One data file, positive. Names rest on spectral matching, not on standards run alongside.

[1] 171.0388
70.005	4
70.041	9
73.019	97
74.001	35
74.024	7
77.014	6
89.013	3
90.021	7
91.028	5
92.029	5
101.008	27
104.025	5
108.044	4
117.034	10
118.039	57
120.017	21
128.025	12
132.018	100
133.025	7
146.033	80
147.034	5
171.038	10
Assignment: No confident match or formula. Elutes at 1.0 min.

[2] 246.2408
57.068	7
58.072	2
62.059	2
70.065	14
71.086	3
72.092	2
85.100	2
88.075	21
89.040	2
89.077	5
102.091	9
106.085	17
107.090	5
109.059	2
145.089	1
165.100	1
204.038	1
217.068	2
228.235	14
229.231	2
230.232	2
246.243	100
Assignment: The ion is C14H32NO2+. Elutes at 1.7 min.
Peak assignments: m/z 246.243 C14H32NO2+ (precursor); m/z 85.100 C6H13+; m/z 71.086 C5H11+; m/z 57.068 C4H9+

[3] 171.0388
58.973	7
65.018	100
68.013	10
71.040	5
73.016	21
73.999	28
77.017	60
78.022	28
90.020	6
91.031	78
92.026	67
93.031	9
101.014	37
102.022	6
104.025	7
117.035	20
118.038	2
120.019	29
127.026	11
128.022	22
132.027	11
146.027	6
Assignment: Not annotated. Elutes at 1.0 min.

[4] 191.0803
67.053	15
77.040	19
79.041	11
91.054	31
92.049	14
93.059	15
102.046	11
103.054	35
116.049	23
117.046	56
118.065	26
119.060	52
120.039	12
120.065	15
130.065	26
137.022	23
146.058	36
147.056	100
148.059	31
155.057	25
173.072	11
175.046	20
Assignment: Ion C10H11N2O2+, likely [M+H]+ of C10H10N2O2; structure open. Elutes at 0.5 min.
Peak assignments: m/z 173.072 C10H9N2O+ loss of H2O; m/z 147.056 C8H7N2O+ loss of C2H4O; m/z 146.058 C9H8NO+ loss of CH3NO; m/z 130.065 C9H8N+ loss of CH3NO2; m/z 119.060 C7H7N2+ loss of C3H4O2; m/z 118.065 C8H8N+ loss of C2H3NO2; m/z 117.046 C7H5N2+ loss of C3H6O2; m/z 116.049 C8H6N+ loss of C2H5NO2; m/z 103.054 C8H7+ loss of C2H4N2O2; m/z 92.049 C6H6N+ loss of C4H5NO2; m/z 91.054 C7H7+; m/z 77.040 C6H5+; m/z 67.053 C5H7+

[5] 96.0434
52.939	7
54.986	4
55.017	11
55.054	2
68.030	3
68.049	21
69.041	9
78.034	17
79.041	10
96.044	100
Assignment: The ion is C5H6NO+. Elutes at 0.4 min.
Peak assignments: m/z 96.044 C5H6NO+ (precursor); m/z 78.034 C5H4N+ loss of H2O; m/z 68.049 C4H6N+ loss of CO; m/z 55.017 C3H3O+ loss of C2H3N

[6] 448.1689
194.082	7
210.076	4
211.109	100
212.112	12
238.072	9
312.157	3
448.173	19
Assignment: Ion C21H26N3O8+, likely [M+H]+ of C21H25N3O8; structure open. Elutes at 1.3 min.
Ranked candidates for C21H25N3O8 [M+H]+: 0.39 Serratiochelin B, CC(O)C(NC(=O)c1cccc(O)c1O)C(=O)NCCCNC(=O)c1cccc(O)c1O; 0.27 Serratiochelin C, CC(OC(=O)c1cccc(O)c1O)C(N)C(=O)NCCCNC(=O)c1cccc(O)c1O; 0.34 something else
Peak assignments: m/z 448.173 C21H26N3O8+ (precursor); m/z 238.072 C11H12NO5+; m/z 211.109 C10H15N2O3+; m/z 210.076 C10H12NO4+; m/z 194.082 C10H12NO3+

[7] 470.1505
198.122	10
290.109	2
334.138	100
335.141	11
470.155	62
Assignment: Ion C21H25N3NaO8+, likely [M+Na]+ of C21H25N3O8; structure open. This ion alone may not settle the call. Elutes at 1.3 min.

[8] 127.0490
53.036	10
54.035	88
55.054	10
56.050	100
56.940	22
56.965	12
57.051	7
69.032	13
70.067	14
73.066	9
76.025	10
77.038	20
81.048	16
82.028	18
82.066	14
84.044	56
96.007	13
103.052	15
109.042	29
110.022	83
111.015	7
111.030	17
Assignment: Formula C5H6N2O2, ion [M+H]+. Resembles Thymine (c1(C)cnc(O)nc1O) but not peak for peak; possibly an isomer. Compound class: Organoheterocyclic compounds > Diazines. Elutes at 0.5 min.
Peak assignments: m/z 110.022 C5H4NO2+ loss of NH3; m/z 84.044 C4H6NO+ loss of HNCO; m/z 82.028 C4H4NO+ loss of CH3NO; m/z 56.050 C3H6N+ loss of C2HNO2; m/z 54.035 C3H4N+ loss of C2H3NO2

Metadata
Species: Antarctic bacteria
MS platform: Agilent QTOF
Medium: R2YE
Treatment: sodium nitroprusside (SNP)
Dataset: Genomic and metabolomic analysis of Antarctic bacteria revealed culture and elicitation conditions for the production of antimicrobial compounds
